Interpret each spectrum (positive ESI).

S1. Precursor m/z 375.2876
# over 30%
339.2673 [C24H35O+ (2 H2O lost)]; 357.2775 [C24H37O2+ (H2O lost)]
# 10 to 30%
67.0239; 135.1163 [C10H15+]; 147.1161 [C11H15+]; 311.2726 [C23H35+ (CH2O2 + H2O lost)]
# up to 10%
67.0203; 81.0700 [C6H9+]; 91.0546 [C7H7+]; 121.1012 [C9H13+]; 149.1315 [C11H17+]; 161.1319 [C12H17+]; 175.1477 [C13H19+]; 183.9909; 190.1291; 247.1678; 283.2820; 321.2540
ID: Ion formula C24H39O3+; adduct and structure open. Class: Steroids and steroid derivatives. Confidence 1.00. Observed at 18.5 min.

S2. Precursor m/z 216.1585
# over 30%
198.1481 [C11H20NO2+ (H2O lost)]
# 10 to 30%
135.1163 [C10H15+ (CH7NO3 lost)]; 152.1425 [C10H18N+ (CH2O2 + H2O lost)]; 153.1269 [C10H17O+ (CH5NO2 lost)]; 170.1532 [C10H20NO+ (CH2O2 lost)]
# up to 10%
69.0702; 81.0702; 97.0648; 107.0855; 114.0910; 121.1007; 133.9276; 151.9393; 163.1114 [C11H15O+ (2 H2O + NH3 lost)]; 180.1373 [C11H18NO+ (2 H2O lost)]; 181.1215 [C11H17O2+ (H2O + NH3 lost)]; 192.9761; 199.1319
ID: C11H22NO3+; most likely C11H21NO3 as [M+H]+. No structure assigned. Confidence 0.98. Observed at 12.3 min.
Possible structures for C11H21NO3 [M+H]+ (probability): 11-amino-11-oxoundecanoic acid, NC(=O)CCCCCCCCCC(=O)O (in silico): 0.19 | 11-amino-2-oxoundecanoic acid, NCCCCCCCCCC(=O)C(=O)O: 0.03 | none of these: 0.78

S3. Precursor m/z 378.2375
# over 30%
72.0811 [C4H10N+]; 86.0966 [C5H12N+]; 185.1641 [C10H21N2O+]
# 10 to 30%
213.1583
# up to 10%
54.8994; 69.0702; 74.0968; 116.0705; 116.8737; 120.0807; 147.0332; 166.0859 [C9H12NO2+]; 190.0710; 265.1538 [C14H21N2O3+]; 279.1701; 286.0656
ID: C20H32N3O4+; most likely C20H31N3O4 as [M+H]+. No structure assigned. Class: Polypeptides. Confidence 0.99. Observed at 11.1 min.
Possible structures for C20H31N3O4 [M+H]+ (probability): Ile-Val-Phe, CCC(C)C(N)C(=O)NC(C(=O)NC(Cc1ccccc1)C(=O)O)C(C)C: 0.44 | Leu-Val-Phe, CC(C)CC(N)C(=O)NC(C(=O)NC(Cc1ccccc1)C(=O)O)C(C)C: 0.04 | Val-Ile-Phe, CCC(C)C(NC(=O)C(N)C(C)C)C(=O)NC(Cc1ccccc1)C(=O)O: 0.03 | none of these: 0.49

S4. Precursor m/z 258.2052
# over 30%
240.1949 [C14H26NO2+ (H2O lost)]
# 10 to 30%
194.1897 [C13H24N+ (CH2O2 + H2O lost)]
# up to 10%
81.0700; 95.0857 [C7H11+]; 121.1013; 135.1171; 138.1274; 177.1630 [C13H21+ (CH7NO3 lost)]; 184.1925; 187.1482; 195.1733; 204.1755; 212.1996 [C13H26NO+ (CH2O2 lost)]; 222.1852 [C14H24NO+ (2 H2O lost)]
ID: C14H28NO3+; most likely C14H27NO3 as [M+H]+. No structure assigned. Class: Fatty Acyls. Confidence 0.98. Observed at 15.2 min.
Possible structures for C14H27NO3 [M+H]+ (probability): 14-amino-14-oxotetradecanoic acid, NC(=O)CCCCCCCCCCCCC(=O)O (in silico): 0.12 | 14-amino-7-oxotetradecanoic acid, NCCCCCCCC(=O)CCCCCC(=O)O: 0.06 | none of these: 0.82

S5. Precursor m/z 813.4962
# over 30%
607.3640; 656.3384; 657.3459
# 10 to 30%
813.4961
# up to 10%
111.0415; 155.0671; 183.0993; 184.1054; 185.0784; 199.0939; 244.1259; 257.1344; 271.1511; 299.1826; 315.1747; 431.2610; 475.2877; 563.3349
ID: Not annotated. Observed at 18.6 min.

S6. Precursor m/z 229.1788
# over 30%
81.0702 [C6H9+]; 83.0858 [C6H11+]; 95.0856 [C7H11+]; 109.1011 [C8H13+]; 165.1632 [C12H21+ (CH2O2 + H2O lost)]; 175.1474 [C13H19+ (3 H2O lost)]; 229.1785 [precursor]
# 10 to 30%
67.0547 [C5H7+]; 69.0704 [C5H9+]; 71.0496 [C4H7O+]; 97.1013 [C7H13+]; 111.0803 [C7H11O+]; 123.1168 [C9H15+]; 135.1163 [C10H15+ (C3H10O3 lost)]; 147.1165 [C11H15+ (C2H10O3 lost)]; 183.1741 [C12H23O+ (CH2O2 lost)]
# up to 10%
55.0548 [C4H7+]; 93.0699 [C7H9+]
ID: Ion formula C13H25O3+; adduct and structure open. Class: Fatty Acyls. Confidence 1.00. Observed at 16.7 min.

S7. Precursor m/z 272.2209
# over 30%
254.2105 [C15H28NO2+ (H2O lost)]
# 10 to 30%
67.8973; 208.2055 [C14H26N+ (CH2O2 + H2O lost)]
# up to 10%
147.0215; 154.9457; 192.1660; 222.9077
ID: Ion formula C15H30NO3+; adduct and structure open. Confidence 0.98. Observed at 16.1 min.

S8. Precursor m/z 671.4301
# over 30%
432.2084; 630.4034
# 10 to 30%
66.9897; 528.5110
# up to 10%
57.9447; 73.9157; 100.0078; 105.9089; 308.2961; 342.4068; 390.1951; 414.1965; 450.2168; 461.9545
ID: Not annotated. Observed at 18.3 min.

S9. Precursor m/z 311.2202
# over 30%
57.0704 [C4H9+]; 69.0702 [C5H9+]; 81.0702 [C6H9+]; 95.0858 [C7H11+]; 121.1010 [C9H13+]; 151.1112 [C10H15O+]; 247.2050 [C17H27O+ (CH2O2 + H2O lost)]; 275.1994 [C18H27O2+ (2 H2O lost)]; 293.2095
# 10 to 30%
67.0546 [C5H7+]; 83.0859 [C6H11+]; 85.0650 [C5H9O+]; 97.1012 [C7H13+]; 107.0855 [C8H11+]; 109.1012 [C8H13+]; 135.1164 [C10H15+]; 181.1582
# up to 10%
57.0341
ID: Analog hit: 8-hydroxy-8-(3-octyloxiran-2-yl)octanoic acid | CCCCCCCCC1OC1C(O)CCCCCCC(=O)O | [M+H-H2O]+ | delta +13.9793 | +O -H2. (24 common, 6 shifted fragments) Ion formula C18H31O4+. The formula is firmer than the structure. Observed at 18.4 min.

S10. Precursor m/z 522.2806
# over 30%
289.2150 [C19H29O2+]; 363.2505; 381.2619 [C22H37O5+]
# 10 to 30%
71.0858 [C5H11+]; 165.1269 [C11H17O+]; 261.2205 [C18H29O+]; 307.2261 [C19H31O3+]; 345.2404; 443.2173 [C22H36O7P+ (C2H9NO2 lost)]
# up to 10%
67.9076; 81.0700 [C6H9+]; 85.0288 [C4H5O2+]; 95.0858 [C7H11+]; 107.0856 [C8H11+]; 157.1293; 191.1429 [C13H19O+]; 461.2282 [C22H38O8P+ (C2H7NO lost)]; 518.5975
ID: Ion formula C24H45NO9P+; adduct and structure open. Confidence 0.94. Observed at 18.5 min.

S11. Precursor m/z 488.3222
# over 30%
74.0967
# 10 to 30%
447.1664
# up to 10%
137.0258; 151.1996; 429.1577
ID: Not annotated. Observed at 17.9 min.

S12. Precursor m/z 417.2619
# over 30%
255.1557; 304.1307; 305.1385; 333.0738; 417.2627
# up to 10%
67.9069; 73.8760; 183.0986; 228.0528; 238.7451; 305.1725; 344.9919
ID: No annotation. Observed at 18.4 min.

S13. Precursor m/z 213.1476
# over 30%
67.0546 [C5H7+]; 69.0703 [C5H9+]; 81.0702 [C6H9+]; 83.0858 [C6H11+]; 93.0698 [C7H9+]; 95.0857 [C7H11+]; 97.0649 [C6H9O+]; 97.1013 [C7H13+]; 107.0855 [C8H11+]; 111.0804 [C7H11O+]; 121.1009 [C9H13+ (C3H8O3 lost)]; 149.1318 [C11H17+ (CH2O2 + H2O lost)]; 167.1424 [C11H19O+ (CH2O2 lost)]; 195.1372 [C12H19O2+ (H2O lost)]
# 10 to 30%
55.0548 [C4H7+]; 57.0705 [C4H9+]; 85.0651 [C5H9O+]; 135.1166 [C10H15+ (C2H6O3 lost)]
ID: Dodecanedioic acid, C12H22O4, [M+H-H2O]+, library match (level 2). SMILES O=C(O)CCCCCCCCCCC(=O)O In shorthand, FA 12:1;O2. Chain, branch and double-bond positions are not determined. Belongs to Lipids and lipid-like molecules > Fatty Acyls. Observed at 15.0 min.

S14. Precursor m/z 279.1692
# over 30%
86.0966 [C5H12N+]; 149.0228 [C8H5O3+]
# 10 to 30%
120.0804 [C8H10N+]; 166.0854 [C9H12NO2+]
# up to 10%
57.0703; 67.8813; 67.8843
ID: C15H23N2O3+; most likely C15H22N2O3 as [M+H]+. No structure assigned. Class: Carboxylic acids and derivatives. Confidence 1.00. Observed at 10.4 min.
Possible structures for C15H22N2O3 [M+H]+ (probability): H-Ile-Phe, CCC(C)C(N)C(=O)NC(Cc1ccccc1)C(=O)O: 0.17 | H-Leu-Phe-OH, CC(C)CC(N)C(=O)NC(Cc1ccccc1)C(=O)O: 0.06 | none of these: 0.77

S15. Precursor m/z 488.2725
# over 30%
120.9660; 164.0074 [C2H8NNaO4P+]; 325.2724 [C20H37O3+]; 445.2316 [C20H39NaO7P+ (C2H5N lost)]
# up to 10%
74.0966 [C4H12N+]; 89.0599 [C4H9O2+]; 319.9300
ID: C22H44NNaO7P+; most likely C22H44NO7P as [M+Na]+. No structure assigned. Class: Glycerophospholipids. Confidence 0.95. Observed at 18.8 min.

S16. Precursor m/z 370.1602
# over 30%
229.1425 [C12H21O4+]
# 10 to 30%
109.1010 [C8H13+]; 155.1061 [C9H15O2+]; 173.1164 [C9H17O3+]
# up to 10%
50.0432; 53.0235; 53.0758; 57.0702; 67.0547 [C5H7+]; 71.0284; 74.0968; 137.0952; 151.9118
ID: Ion formula C14H29NO8P+; adduct and structure open. Class: Glycerophospholipids. Confidence 0.99. Observed at 18.7 min.

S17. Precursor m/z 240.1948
# over 30%
81.0700 [C6H9+]; 95.0855 [C7H11+]; 109.1009 [C8H13+]; 121.1008 [C9H13+]
# 10 to 30%
67.0546 [C5H7+]; 83.0857 [C6H11+]; 107.0854 [C8H11+]; 187.1474 [C14H19+ (2 H2O + NH3 lost)]; 223.1691 [C14H23O2+ (NH3 lost)]; 240.1962 [precursor]
# up to 10%
55.0548 [C4H7+]; 67.8997; 97.1013 [C7H13+]; 131.0851 [C10H11+]; 135.1163 [C10H15+]; 145.1009 [C11H13+ (C3H13NO2 lost)]; 177.1635 [C13H21+ (CH5NO2 lost)]; 195.1221
ID: Ion formula C14H26NO2+; adduct and structure open. Confidence 0.99. Observed at 15.9 min.

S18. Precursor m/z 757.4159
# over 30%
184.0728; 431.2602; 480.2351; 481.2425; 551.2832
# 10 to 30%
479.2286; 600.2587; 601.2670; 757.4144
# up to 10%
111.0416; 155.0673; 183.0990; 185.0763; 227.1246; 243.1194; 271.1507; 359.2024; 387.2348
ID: Not annotated. Observed at 17.4 min.

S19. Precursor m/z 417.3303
# over 30%
131.0811 [C5H11N2O2+]
# 10 to 30%
68.0499 [C4H6N+]; 114.0547 [C5H8NO2+]
# up to 10%
66.9670; 85.0762 [C4H9N2+]; 86.0603 [C4H8NO+]; 93.0009; 149.0919; 363.2987; 381.3102 [C22H41N2O3+ (2 H2O lost)]; 399.3200 [C22H43N2O4+ (H2O lost)]
ID: C22H45N2O5+; most likely C22H44N2O5 as [M+H]+. No structure assigned. Class: Carboxylic acids and derivatives. Confidence 0.96. Observed at 17.4 min.

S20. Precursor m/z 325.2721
# over 30%
69.0703 [C5H9+]; 81.0701 [C6H9+]; 83.0858 [C6H11+]; 95.0856 [C7H11+]; 97.1012 [C7H13+]; 325.2721 [precursor]
# 10 to 30%
55.0548 [C4H7+]; 57.0340 [C3H5O+]; 57.0704 [C4H9+]; 67.0547 [C5H7+]; 71.0858 [C5H11+]; 107.0856 [C8H11+]; 109.1011 [C8H13+]; 111.1166 [C8H15+]; 121.1009 [C9H13+]; 135.1163 [C10H15+]; 149.1322 [C11H17+]
# up to 10%
123.1165 [C9H15+]
ID: C20H37O3+; most likely C20H38O4 as [M+H-H2O]+. No structure assigned. Class: Glycerolipids. Confidence 0.91. Observed at 18.5 min.

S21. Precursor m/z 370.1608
# over 30%
229.1426 [C12H21O4+]
# 10 to 30%
109.1011 [C8H13+]; 155.1060 [C9H15O2+]; 173.1165 [C9H17O3+]
# up to 10%
62.0605; 67.0545; 74.0965; 89.0600; 103.0392; 175.8259; 180.1375; 309.1100; 332.1435; 334.1451; 352.1515
ID: Ion formula C14H29NO8P+; adduct and structure open. Class: Glycerophospholipids. Confidence 0.99. Observed at 18.1 min.

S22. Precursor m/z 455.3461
# over 30%
115.0865 [C5H11N2O+]
# 10 to 30%
70.0656 [C4H8N+]; 419.3252 [C25H43N2O3+ (2 H2O lost)]
# up to 10%
52.8970; 56.0435; 67.9004; 116.0705 [C5H10NO2+]; 133.0966 [C5H13N2O2+]; 165.1632; 241.1566; 401.3141 [C25H41N2O2+ (3 H2O lost)]; 437.3360 [C25H45N2O4+ (H2O lost)]; 455.3460 [precursor]
ID: C25H47N2O5+; most likely C25H46N2O5 as [M+H]+. No structure assigned. Confidence 0.80. Observed at 16.1 min.

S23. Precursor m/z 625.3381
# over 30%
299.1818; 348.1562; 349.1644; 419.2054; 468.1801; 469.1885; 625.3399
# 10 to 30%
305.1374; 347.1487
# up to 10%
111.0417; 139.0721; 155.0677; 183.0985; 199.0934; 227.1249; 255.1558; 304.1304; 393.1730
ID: Unknown. Observed at 17.6 min.

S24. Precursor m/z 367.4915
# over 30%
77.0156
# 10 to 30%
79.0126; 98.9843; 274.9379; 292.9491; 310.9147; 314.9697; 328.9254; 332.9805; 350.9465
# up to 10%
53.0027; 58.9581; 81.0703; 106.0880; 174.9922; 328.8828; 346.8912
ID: Unassigned. Observed at 17.1 min.

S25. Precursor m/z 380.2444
# over 30%
156.0319 [C3H10NO4S+]
# 10 to 30%
126.0217 [C2H8NO3S+]; 138.0215 [C3H8NO3S+]
# up to 10%
57.0704; 67.8988; 67.9062; 71.0859; 81.0701; 95.0855; 109.1013; 351.3452; 362.2339
ID: C18H38NO5S+; most likely C18H37NO5S as [M+H]+. No structure assigned. Class: Fatty Acyls. Confidence 0.98. Observed at 18.3 min.
Possible structures for C18H37NO5S [M+H]+ (probability): CCCCCCCCCCCCCCC(=O)N(CO)CCS(=O)(=O)O (in silico): 0.13 | none of these: 0.87

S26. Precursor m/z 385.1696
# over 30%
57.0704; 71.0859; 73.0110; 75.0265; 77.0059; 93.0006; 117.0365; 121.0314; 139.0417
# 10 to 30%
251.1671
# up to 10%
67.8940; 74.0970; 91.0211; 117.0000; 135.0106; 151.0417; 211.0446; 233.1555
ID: No confident match or formula. Observed at 14.4 min.

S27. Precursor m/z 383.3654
# over 30%
81.0699 [C6H9+]; 95.0857 [C7H11+]; 97.1011 [C7H13+]; 109.1015 [C8H13+]; 123.1166 [C9H15+]; 161.1319 [C12H17+]; 203.1790 [C15H23+]; 217.1939 [C16H25+]; 229.1941 [C17H25+]; 287.2719 [C21H35+ (C7H12 lost)]; 383.3658 [precursor]
# 10 to 30%
71.0858 [C5H11+]; 83.0856 [C6H11+]; 111.1166 [C8H15+]; 135.1162 [C10H15+]; 149.1319 [C11H17+]; 231.2096 [C17H27+]; 259.2404
ID: Ion formula C28H47+; adduct and structure open. Confidence 0.97. Observed at 18.9 min.

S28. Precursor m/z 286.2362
# over 30%
74.0967 [C4H12N+]
# up to 10%
74.9615; 240.2775
ID: Ion formula C16H32NO3+; adduct and structure open. Confidence 0.96. Observed at 14.3 min.

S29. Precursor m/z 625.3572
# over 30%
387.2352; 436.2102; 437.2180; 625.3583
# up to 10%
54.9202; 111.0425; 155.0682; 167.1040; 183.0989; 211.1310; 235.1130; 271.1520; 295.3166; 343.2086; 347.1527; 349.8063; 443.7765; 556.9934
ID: Not annotated. Observed at 15.6 min.

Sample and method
Organism or sample type: Loktanella acticola
Acquired on: Q Exactive Plus
Preparation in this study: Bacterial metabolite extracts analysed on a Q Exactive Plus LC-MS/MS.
Setting: Wadden Sea isolate
Material: bacterial metabolite extract
Title: microbeMASST submission MPI Bremen
